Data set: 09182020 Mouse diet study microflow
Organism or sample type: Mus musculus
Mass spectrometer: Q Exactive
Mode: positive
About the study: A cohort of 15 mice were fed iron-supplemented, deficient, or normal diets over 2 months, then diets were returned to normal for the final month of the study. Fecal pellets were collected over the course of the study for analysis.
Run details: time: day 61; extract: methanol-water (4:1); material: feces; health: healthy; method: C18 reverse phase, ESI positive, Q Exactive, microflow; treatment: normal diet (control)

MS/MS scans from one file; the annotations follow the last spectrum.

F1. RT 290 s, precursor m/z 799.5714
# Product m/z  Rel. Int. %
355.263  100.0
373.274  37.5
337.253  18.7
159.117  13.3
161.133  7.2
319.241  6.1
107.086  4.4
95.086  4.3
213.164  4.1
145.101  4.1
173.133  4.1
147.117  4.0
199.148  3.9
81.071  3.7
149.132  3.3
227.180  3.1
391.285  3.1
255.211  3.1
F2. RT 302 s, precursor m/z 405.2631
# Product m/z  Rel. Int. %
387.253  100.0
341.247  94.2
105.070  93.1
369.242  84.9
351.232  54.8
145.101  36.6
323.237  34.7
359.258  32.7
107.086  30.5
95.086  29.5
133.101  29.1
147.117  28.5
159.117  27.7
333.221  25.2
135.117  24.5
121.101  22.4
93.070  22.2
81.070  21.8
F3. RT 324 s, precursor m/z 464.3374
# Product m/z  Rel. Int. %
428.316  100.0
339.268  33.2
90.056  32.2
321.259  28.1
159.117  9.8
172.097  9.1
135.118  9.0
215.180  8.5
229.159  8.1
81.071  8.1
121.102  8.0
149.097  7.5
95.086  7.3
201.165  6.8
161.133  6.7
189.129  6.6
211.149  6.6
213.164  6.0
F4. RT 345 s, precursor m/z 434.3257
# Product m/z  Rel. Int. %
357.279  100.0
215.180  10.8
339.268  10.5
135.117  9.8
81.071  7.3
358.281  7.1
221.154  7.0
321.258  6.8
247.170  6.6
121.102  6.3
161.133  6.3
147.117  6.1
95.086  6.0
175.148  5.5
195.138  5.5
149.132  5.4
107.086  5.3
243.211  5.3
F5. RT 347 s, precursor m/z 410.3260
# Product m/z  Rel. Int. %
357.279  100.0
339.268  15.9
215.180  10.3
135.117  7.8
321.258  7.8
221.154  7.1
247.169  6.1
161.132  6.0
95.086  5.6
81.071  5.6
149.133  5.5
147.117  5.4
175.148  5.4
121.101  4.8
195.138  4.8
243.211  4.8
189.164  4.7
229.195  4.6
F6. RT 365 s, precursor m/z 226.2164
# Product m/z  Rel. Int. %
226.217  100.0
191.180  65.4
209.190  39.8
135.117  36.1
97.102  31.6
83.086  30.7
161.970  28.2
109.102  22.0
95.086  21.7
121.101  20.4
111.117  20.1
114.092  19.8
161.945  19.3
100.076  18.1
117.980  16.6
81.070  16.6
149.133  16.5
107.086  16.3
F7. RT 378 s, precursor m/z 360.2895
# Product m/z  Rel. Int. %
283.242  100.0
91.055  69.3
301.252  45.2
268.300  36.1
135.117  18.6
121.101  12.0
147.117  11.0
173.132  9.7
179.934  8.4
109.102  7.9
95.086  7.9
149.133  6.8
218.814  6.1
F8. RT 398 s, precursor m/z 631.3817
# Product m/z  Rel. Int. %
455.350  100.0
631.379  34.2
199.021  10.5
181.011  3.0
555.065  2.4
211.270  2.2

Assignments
F1 (799.5714): The ion is C48H79O9+. This ion alone may not settle the call.
Annotated peaks: 95.086 = C7H11+; 107.086 = C8H11+; 145.101 = C11H13+; 159.117 = C12H15+; 161.133 = C12H17+; 173.133 = C13H17+; 213.164 = C16H21+; 337.253 = C24H33O+; 355.263 = C24H35O2+; 373.274 = C24H37O3+
F2 (405.2631): Level 3: related to the [M+H]+ ion of Dehydrocholic acid, CC(CCC(=O)O)C1CCC2C3C(=O)CC4CC(=O)CCC4(C)C3CC(=O)C12C, with +H2 (+2.0157 Da). So [M+H]+ of C24H36O5. The link is tentative.
Annotated peaks: 81.070 = C6H9+; 93.070 = C7H9+; 95.086 = C7H11+; 105.070 = C8H9+; 107.086 = C8H11+; 133.101 = C10H13+; 145.101 = C11H13+; 147.117 = C11H15+; 159.117 = C12H15+; 323.237 = C23H31O+; 333.221 = C24H29O+; 341.247 = C23H33O2+; 351.232 = C24H31O2+; 369.242 = C24H33O3+; 387.253 = C24H35O4+
F3 (464.3374): Putatively Ala-DCA (C27H45NO5, [M+H]+): CC(NC(=O)CCC(C)C1CCC2C3CCC4CC(O)CCC4(C)C3CC(O)C12C)C(=O)O Alternative with the same formula: Ala-HDCA (CC(NC(=O)CCC(C)C1CCC2C3CC(O)C4CC(O)CCC4(C)C3CCC12C)C(=O)O).
Annotated peaks: 81.071 = C6H9+; 90.056 = C3H8NO2+; 95.086 = C7H11+; 159.117 = C12H15+; 161.133 = C12H17+; 172.097 = C8H14NO3+; 201.165 = C15H21+; 211.149 = C16H19+; 213.164 = C16H21+; 215.180 = C16H23+; 229.159 = C16H21O+; 321.259 = C24H33+; 339.268 = C24H35O+; 428.316 = C27H42NO3+
F4 (434.3257): Ion formula probably C26H44NO4+.
Annotated peaks: 81.071 = C6H9+; 95.086 = C7H11+; 107.086 = C8H11+; 147.117 = C11H15+; 149.132 = C11H17+; 161.133 = C12H17+; 175.148 = C13H19+; 195.138 = C12H19O2+; 215.180 = C16H23+; 221.154 = C14H21O2+; 243.211 = C18H27+; 247.170 = C16H23O2+; 321.258 = C24H33+; 339.268 = C24H35O+; 357.279 = C24H37O2+
F5 (410.3260): ChenoDeoxyCholic acid, CC(CCC(=O)O)C1CCC2C3C(O)CC4CC(O)CCC4(C)C3CCC12C or a close isomer (C24H40O4, [M+NH4]+). Class: Steroids and steroid derivatives.
Annotated peaks: 81.071 = C6H9+; 95.086 = C7H11+; 147.117 = C11H15+; 149.133 = C11H17+; 161.132 = C12H17+; 175.148 = C13H19+; 189.164 = C14H21+; 195.138 = C12H19O2+; 215.180 = C16H23+; 221.154 = C14H21O2+; 321.258 = C24H33+; 339.268 = C24H35O+; 357.279 = C24H37O2+
Chance of each structure for C24H40O4 [M+NH4]+: Deoxycholic acid, CC(CCC(=O)O)C1CCC2C3CCC4CC(O)CCC4(C)C3CC(O)C12C, p=0.30; ChenoDeoxyCholic acid, CC(CCC(=O)O)C1CCC2C3C(O)CC4CC(O)CCC4(C)C3CCC12C, p=0.11; Hyodeoxycholic acid, CC(CCC(=O)O)C1CCC2C3CC(O)C4CC(O)CCC4(C)C3CCC12C, p=0.09; 11beta,12beta-Dihydroxy-5beta-cholan-24-oic Acid, CC(CCC(=O)O)C1CCC2C3CCC4CCCCC4(C)C3C(O)C(O)C12C, p=0.05; CC(CCC(=O)O)C1CCC2C3CCC4CC(O)CCC4(C)C3C(O)CC12C, p=0.05; not listed, p=0.40
F6 (226.2164): The ion is C14H28NO+. Class: Fatty Acyls.
Annotated peaks: 81.070 = C6H9+; 83.086 = C6H11+; 95.086 = C7H11+; 97.102 = C7H13+; 100.076 = C5H10NO+; 107.086 = C8H11+; 109.102 = C8H13+; 111.117 = C8H15+; 114.092 = C6H12NO+; 149.133 = C11H17+; 191.180 = C14H23+; 209.190 = C14H25O+; 226.217 = C14H28NO+ precursor
F7 (360.2895): The ion is C23H38NO2+. Class: Steroids and steroid derivatives.
Annotated peaks: 91.055 = C7H7+; 95.086 = C7H11+; 109.102 = C8H13+; 147.117 = C11H15+; 149.133 = C11H17+; 173.132 = C13H17+; 283.242 = C21H31+
F8 (631.3817): The ion is C34H56NaO9+.
Annotated peaks: 199.021 = C6H8NaO6+; 455.350 = C28H48NaO3+; 631.379 = C34H56NaO9+ precursor
